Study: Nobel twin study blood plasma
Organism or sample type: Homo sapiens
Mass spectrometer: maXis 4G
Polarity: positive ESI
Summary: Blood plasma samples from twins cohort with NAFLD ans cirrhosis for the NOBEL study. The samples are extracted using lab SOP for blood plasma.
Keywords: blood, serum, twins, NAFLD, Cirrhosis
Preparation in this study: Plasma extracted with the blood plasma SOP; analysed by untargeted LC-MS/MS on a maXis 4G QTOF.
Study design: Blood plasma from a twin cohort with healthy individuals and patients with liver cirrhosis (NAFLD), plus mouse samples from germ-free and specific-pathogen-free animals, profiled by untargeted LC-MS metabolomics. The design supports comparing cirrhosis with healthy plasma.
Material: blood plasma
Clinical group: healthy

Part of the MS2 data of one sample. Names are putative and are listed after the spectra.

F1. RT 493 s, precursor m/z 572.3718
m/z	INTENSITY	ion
572.372	1.00	C30H55NO7P+ precursor
184.074	0.63	C5H15NO4P+
104.107	0.31	C5H14NO+
86.096	0.04	C5H12N+
554.361	0.03	C30H53NO6P+
124.999	0.03	C2H6O4P+
258.112	0.03	C15H16NO3+
185.076	0.03
105.110	0.03
389.305	0.01
145.102	0.01
495.287	0.01
189.013	0.01
235.845	0.01
272.137	0.01
125.019	0.01
496.208	0.01
181.025	0.01
555.367	0.01
96.090	0.01
407.693	0.01
530.979	0.01
541.192	0.01
569.231	0.01
569.374	0.01
99.860	0.01
153.052	0.01
157.958	0.01
194.979	0.01
210.005	0.01
485.884	0.01
361.237	0.01
167.066	0.01
204.172	0.01
220.934	0.01
292.069	0.01
F2. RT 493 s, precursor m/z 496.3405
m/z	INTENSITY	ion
184.074	1.00	C5H15NO4P+
496.338	0.70	C24H51NO7P+ precursor
104.106	0.27	C5H14NO+
86.097	0.07	C5H12N+
478.326	0.05
493.298	0.05
124.999	0.04	C2H6O4P+
479.331	0.03
337.210	0.03
313.284	0.03
210.972	0.03
337.273	0.03
274.045	0.03
473.207	0.03
101.070	0.03
185.081	0.03
257.003	0.03
119.087	0.03
98.985	0.03
385.001	0.03
364.021	0.02
370.070	0.02
456.230	0.02
160.970	0.02
185.209	0.02
105.108	0.02
315.004	0.02
411.847	0.02
418.302	0.02
453.171	0.02
156.896	0.02
419.171	0.02
338.201	0.02
417.249	0.02
184.038	0.02
233.058	0.02
F3. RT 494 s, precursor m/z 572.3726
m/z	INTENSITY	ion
572.372	1.00	C30H55NO7P+ precursor
184.074	0.73	C5H15NO4P+
104.107	0.28	C5H14NO+
86.097	0.09	C5H12N+
125.001	0.07	C2H6O4P+
554.366	0.07
103.042	0.05
537.008	0.04
555.362	0.04
95.086	0.03	C7H11+
138.980	0.03	C2H4O5P+
524.042	0.03
554.297	0.03
524.790	0.03
535.287	0.03
242.953	0.03
489.847	0.03
193.080	0.03
216.059	0.03
252.906	0.03
525.201	0.03
231.015	0.03
311.156	0.03
137.063	0.03
139.002	0.03
208.933	0.03
392.279	0.03
454.068	0.03
109.026	0.03
166.063	0.03
544.738	0.03
555.108	0.03
213.054	0.03
293.220	0.03
535.753	0.03
209.163	0.02
F4. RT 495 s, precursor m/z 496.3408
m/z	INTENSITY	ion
184.074	1.00	C5H15NO4P+
496.339	0.82	C24H51NO7P+ precursor
104.107	0.42	C5H14NO+
86.097	0.13	C5H12N+
124.998	0.12
478.321	0.10
155.013	0.09
493.321	0.08
494.317	0.08
353.688	0.07
474.665	0.07
159.012	0.06
449.216	0.06
105.111	0.06
175.029	0.06
494.766	0.05
143.959	0.05
450.754	0.05
306.934	0.05
286.819	0.05
337.279	0.05
82.945	0.04
161.144	0.04
192.965	0.04
381.251	0.04
292.088	0.04
104.076	0.04
166.062	0.04
263.218	0.04
437.057	0.04
115.889	0.04
163.149	0.04
237.081	0.04
479.314	0.04
157.107	0.04
304.169	0.04
F5. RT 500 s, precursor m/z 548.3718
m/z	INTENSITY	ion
548.372	1.00	C28H55NO7P+ precursor
184.073	0.51	C5H15NO4P+
104.107	0.24	C5H14NO+
124.999	0.07
185.077	0.07
530.355	0.05
527.996	0.04
407.311	0.04
105.114	0.02
527.484	0.02
528.988	0.01
546.360	0.01
258.114	0.01
531.375	0.01
365.310	0.01
537.994	0.01
333.272	0.01
433.938	0.01
528.493	0.01
536.999	0.01
393.903	0.01
360.929	0.01
505.290	0.01
207.102	0.01
86.098	0.01
487.428	0.01
430.650	0.01
166.061	0.01
170.197	0.01
504.882	0.01
347.291	0.01
545.972	0.01
213.112	0.01
319.662	0.01
115.963	0.01
151.113	0.01
F6. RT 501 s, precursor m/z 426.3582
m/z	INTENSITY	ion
426.358	1.00	C25H48NO4+ precursor
85.028	0.16	C4H5O2+
367.286	0.05	C22H39O4+
247.242	0.02	C18H31+
144.101	0.02	C7H14NO2+
97.104	0.01
424.780	0.01
95.085	0.01	C7H11+
302.144	0.01
422.744	0.01
84.081	0.01	C5H10N+
282.168	0.01
81.072	0.01
335.257	0.01
409.266	0.01
223.996	0.01
385.285	0.01
145.023	0.01
206.122	0.01
249.197	0.01
332.226	0.01
364.918	0.01
180.958	0.01
283.192	0.01
424.332	0.01
87.036	0.01
83.084	0.01
111.117	0.01	C8H15+
163.158	0.01
86.032	0.01
137.098	0.01
185.149	0.01
407.288	0.01
162.951	0.01
204.880	0.01
364.226	0.01
F7. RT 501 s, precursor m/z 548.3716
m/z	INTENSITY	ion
548.375	1.00	C28H55NO7P+ precursor
184.075	1.00
104.108	0.29	C5H14NO+
125.000	0.11	C2H6O4P+
537.001	0.10
407.316	0.09	C25H43O4+
528.982	0.09
86.096	0.08	C5H12N+
526.993	0.07
480.994	0.07
530.346	0.07
184.136	0.06
444.987	0.05
537.993	0.05
505.296	0.05
486.270	0.04
527.994	0.04
319.232	0.04
247.148	0.04	C19H19+
221.018	0.04
211.951	0.04
511.341	0.04
511.487	0.04
424.457	0.04
529.365	0.04
531.349	0.04
497.485	0.04
274.015	0.03
365.211	0.03
189.937	0.03
194.989	0.03
143.962	0.03
106.118	0.03
355.182	0.03
498.496	0.03
186.143	0.03
F8. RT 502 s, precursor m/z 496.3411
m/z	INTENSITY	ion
494.363	1.00
184.073	0.78	C5H15NO4P+
496.341	0.65	C24H51NO7P+ precursor
104.106	0.62	C5H14NO+
185.078	0.13
353.308	0.12
337.209	0.10
130.929	0.07
125.001	0.06	C2H6O4P+
341.260	0.06
269.160	0.06
181.023	0.06
472.174	0.06
493.321	0.06
315.001	0.06
424.257	0.06
80.949	0.06
101.073	0.06
105.110	0.06
136.931	0.06
360.112	0.06
373.308	0.06
451.232	0.06
135.120	0.06
457.315	0.06
487.127	0.06
202.971	0.05
341.226	0.05
419.246	0.05
477.332	0.05
479.343	0.05
482.209	0.05
275.146	0.05
232.073	0.05	C9H15NO4P+
418.203	0.05
485.175	0.05
F9. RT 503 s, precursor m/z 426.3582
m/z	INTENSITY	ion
426.359	1.00	C25H48NO4+ precursor
85.028	0.15	C4H5O2+
367.285	0.02	C22H39O4+
368.281	0.01
297.211	0.01
247.245	0.01
311.227	0.01
283.192	0.01
167.143	0.01
263.236	0.01
97.101	0.01
351.160	0.01
216.011	0.01
F10. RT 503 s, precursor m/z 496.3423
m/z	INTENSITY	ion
496.342	1.00	C24H51NO7P+ precursor
184.073	0.93	C5H15NO4P+
494.361	0.80
104.106	0.31	C5H14NO+
125.001	0.24	C2H6O4P+
493.323	0.12
166.061	0.12
185.077	0.11
478.331	0.10	C24H49NO6P+
353.303	0.09
201.022	0.08
209.193	0.08
226.811	0.08
369.121	0.08
479.348	0.07
86.097	0.07	C5H12N+
372.209	0.07
175.064	0.07
419.177	0.07
480.385	0.07
257.137	0.07
105.109	0.06
254.992	0.06
314.279	0.06
183.110	0.06
184.000	0.06
393.749	0.06
167.064	0.06
280.141	0.06
318.871	0.06
395.091	0.06
433.216	0.06
477.317	0.06
98.982	0.06
181.026	0.06	C5H10O5P+
354.319	0.06
F11. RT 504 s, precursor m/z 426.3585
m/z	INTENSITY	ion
426.359	1.00	C25H48NO4+ precursor
85.028	0.24	C4H5O2+
144.102	0.04	C7H14NO2+
367.283	0.03
86.033	0.03
265.252	0.01
270.179	0.01
368.286	0.01
297.202	0.01
255.168	0.01
145.103	0.01
150.138	0.01
387.134	0.01
109.105	0.01
410.720	0.01
266.260	0.01
F12. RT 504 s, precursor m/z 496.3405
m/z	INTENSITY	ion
496.343	1.00	C24H51NO7P+ precursor
184.073	0.89	C5H15NO4P+
104.107	0.55	C5H14NO+
494.353	0.34
125.000	0.20	C2H6O4P+
493.314	0.15
478.328	0.12	C24H49NO6P+
353.305	0.11	C22H41O3+
121.103	0.09
494.311	0.09
441.298	0.08	C21H46O7P+
413.209	0.08
239.033	0.07
419.448	0.07
347.098	0.07
87.098	0.06
240.100	0.06	C8H19NO5P+
477.284	0.06
337.301	0.06
123.040	0.06
186.081	0.05
313.285	0.05
354.298	0.05
440.904	0.05
132.992	0.05
211.099	0.05
438.356	0.05
86.097	0.05	C5H12N+
197.922	0.05
171.118	0.05
267.095	0.05
101.069	0.05
322.321	0.05
207.140	0.05
286.855	0.05
122.946	0.04
F13. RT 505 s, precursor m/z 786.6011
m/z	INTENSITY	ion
184.074	1.00	C5H15NO4P+
786.599	0.17
784.592	0.14
185.076	0.07
125.003	0.05
86.096	0.05	C5H12N+
186.076	0.04
98.983	0.03
722.788	0.03
293.174	0.03
132.080	0.03
176.025	0.03
129.103	0.02
508.160	0.02
235.077	0.02
190.984	0.02
475.230	0.02
366.250	0.02
523.395	0.02
545.227	0.02
750.291	0.02
181.092	0.02
221.128	0.02
496.292	0.02
778.240	0.02
283.964	0.02
452.863	0.02
755.232	0.02
260.148	0.02
266.152	0.02
353.090	0.02
437.776	0.02
466.732	0.02
674.862	0.02
688.622	0.02
782.605	0.02
F14. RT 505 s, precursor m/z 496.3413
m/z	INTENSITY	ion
184.073	1.00	C5H15NO4P+
496.339	0.64	C24H51NO7P+ precursor
104.107	0.43	C5H14NO+
494.361	0.35
86.096	0.18	C5H12N+
240.104	0.13
323.153	0.10
258.113	0.10
125.001	0.10
478.330	0.10	C24H49NO6P+
185.063	0.09
446.439	0.08
246.941	0.07
354.317	0.07
81.069	0.07
111.116	0.07
459.317	0.07
166.068	0.06
225.043	0.06
144.993	0.06
469.472	0.06
493.223	0.06
263.194	0.06
389.029	0.06
338.282	0.05	C17H41NO3P+
184.834	0.05
274.187	0.05
345.205	0.05	C14H34O7P+
364.245	0.05
220.166	0.05
277.220	0.05
339.087	0.05
389.269	0.05
209.940	0.05
233.153	0.05	C15H21O2+
479.338	0.05
F15. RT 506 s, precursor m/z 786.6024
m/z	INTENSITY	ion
184.074	1.00	C5H15NO4P+
784.584	0.13
185.075	0.12
786.596	0.11	C44H85NO8P+ precursor
784.355	0.03
590.249	0.03
391.929	0.02
600.042	0.02
124.997	0.02
699.203	0.02
297.695	0.02
710.084	0.02
249.135	0.02
660.034	0.02
299.118	0.02
587.213	0.02
354.398	0.02
463.059	0.02
618.332	0.02
282.845	0.02
436.169	0.02
327.133	0.02
293.106	0.02
346.847	0.02
450.928	0.02
462.748	0.02
714.746	0.02
113.065	0.02
319.929	0.02
639.425	0.02
221.046	0.01
381.998	0.01
502.168	0.01
714.255	0.01
161.096	0.01
186.079	0.01
F16. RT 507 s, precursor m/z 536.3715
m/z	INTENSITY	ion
184.074	1.00	C5H15NO4P+
536.375	1.00	C27H55NO7P+ precursor
104.108	0.26	C5H14NO+
185.074	0.15
519.382	0.13
301.138	0.11
472.248	0.10
201.128	0.10	C14H17O+
80.949	0.09
98.068	0.09
345.186	0.09
263.053	0.09
116.997	0.08
332.853	0.08
413.188	0.08
86.096	0.08	C5H12N+
521.287	0.08
133.093	0.07
145.031	0.07
231.065	0.07
418.807	0.07
417.744	0.07
181.025	0.07
258.284	0.07
368.033	0.07
392.788	0.07
518.342	0.07
125.000	0.07	C2H6O4P+
214.891	0.07
481.368	0.07
155.090	0.06
173.010	0.06
454.781	0.06
456.161	0.06
532.425	0.06
121.102	0.06
F17. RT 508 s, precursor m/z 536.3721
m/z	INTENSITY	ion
536.370	1.00	C27H55NO7P+ precursor
184.072	0.60	C9H12O4+•
104.106	0.35	C5H14NO+
133.102	0.07	C10H13+
169.028	0.06
210.821	0.06
445.144	0.06
156.108	0.05
317.253	0.05
452.504	0.05
139.008	0.05
140.894	0.05
371.134	0.05
258.102	0.05
520.011	0.05
271.936	0.04
125.002	0.04
480.366	0.04
521.031	0.04
137.077	0.04
503.364	0.04
218.948	0.04
294.890	0.04
323.858	0.04
419.817	0.04
517.236	0.04
105.075	0.04
185.077	0.04
320.920	0.04
514.953	0.04
517.273	0.04
227.035	0.04
343.334	0.04
403.251	0.04
498.094	0.04
319.194	0.04
F18. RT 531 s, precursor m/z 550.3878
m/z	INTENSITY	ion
184.074	1.00	C5H15NO4P+
550.388	0.98	C28H57NO7P+ precursor
104.106	0.38
536.996	0.13
185.076	0.12
86.095	0.09
532.368	0.09
527.992	0.08
116.071	0.07	C5H10NO2+
124.998	0.07
117.960	0.07
547.360	0.05
537.997	0.05
504.449	0.04
488.289	0.04
533.377	0.04
367.319	0.04
106.118	0.03
163.013	0.03
512.487	0.03
539.509	0.03
507.507	0.03
338.215	0.03
528.993	0.03
385.161	0.03
482.489	0.03
526.999	0.03
335.926	0.03
459.764	0.03
122.072	0.03
540.014	0.03
105.112	0.02
119.954	0.02
202.850	0.02
445.048	0.02
95.081	0.02

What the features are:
F1 (572.3718): Fragments are those of a lysophosphatidylcholine. Mass fits LPC 22:4, C30H54NO7P, as [M+H]+.
F2 (496.3405): Fragments are those of a lysophosphatidylcholine. Mass fits LPC 16:0, C24H50NO7P, as [M+H]+.
F3 (572.3726): LPC 22:4, C30H54NO7P, [M+H]+; lysophosphatidylcholine by its class-specific fragments.
F4 (496.3408): lysophosphatidylcholine; LPC 16:0; C24H50NO7P; [M+H]+.
F5 (548.3718): [M+H]+ of LPC 20:2, C28H54NO7P (rule-based lipid annotation).
F6 (426.3582): [M+H]+ of CAR 18:1, C25H47NO4 (rule-based lipid annotation).
F7 (548.3716): Level 3: LPC 20:2 | C28H54NO7P | [M+H]+.
F8 (496.3411): Lipid: LPC 16:0 (C24H50NO7P, [M+H]+).
F9 (426.3582): Tentative: CAR 18:1 (C25H47NO4, [M+H]+).
F10 (496.3423): lysophosphatidylcholine; LPC 16:0; C24H50NO7P; [M+H]+.
F11 (426.3585): CAR 18:1, C25H47NO4, [M+H]+; acylcarnitine by its class-specific fragments.
F12 (496.3405): Fragments are those of a lysophosphatidylcholine. Mass fits LPC 16:0, C24H50NO7P, as [M+H]+. Branching and the place of the chain on the backbone are not determined.
F13 (786.6011): Fragments are those of a phosphatidylcholine. Mass fits PC 36:2, C44H84NO8P, as [M+H]+.
F14 (496.3413): Lipid: LPC 16:0 (C24H50NO7P, [M+H]+). The spectrum gives chain length, not branching or attachment site.
F15 (786.6024): [M+H]+ of PC 36:2, C44H84NO8P (rule-based lipid annotation).
F16 (536.3715): Level 3: LPC 19:1 | C27H54NO7P | [M+H]+. The chain is known only by its carbons and double bonds.
F17 (536.3721): lysophosphatidylcholine; LPC 19:1; C27H54NO7P; [M+H]+.
F18 (550.3878): Fragments are those of a lysophosphatidylcholine. Mass fits LPC 20:1, C28H56NO7P, as [M+H]+.
